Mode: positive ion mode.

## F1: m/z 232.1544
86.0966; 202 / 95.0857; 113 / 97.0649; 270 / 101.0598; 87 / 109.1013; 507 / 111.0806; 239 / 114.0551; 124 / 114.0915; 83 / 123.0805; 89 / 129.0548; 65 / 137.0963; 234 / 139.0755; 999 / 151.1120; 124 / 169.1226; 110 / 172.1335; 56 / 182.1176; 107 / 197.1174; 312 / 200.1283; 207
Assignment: Composition C11H22NO4+; not identified further. Retention 3.7 min.
Assigned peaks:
- m/z 200.1283 C10H18NO3+
- m/z 197.1174 C11H17O3+
- m/z 182.1176 C10H16NO2+
- m/z 172.1335 C9H18NO2+
- m/z 169.1226 C10H17O2+
- m/z 151.1120 C10H15O+
- m/z 139.0755 C8H11O2+
- m/z 137.0963 C9H13O+
- m/z 129.0548 C6H9O3+
- m/z 123.0805 C8H11O+
- m/z 111.0806 C7H11O+
- m/z 109.1013 C8H13+
- m/z 101.0598 C5H9O2+
- m/z 97.0649 C6H9O+
- m/z 95.0857 C7H11+

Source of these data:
Source given for the study: environmental samples
Mass spectrometer: Q Exactive
Material: reef water dissolved organic matter
Setting: coral reef
Data set: Moorea2021 Diel PearlJam Recharge
Keywords: Coral reefs, DOM
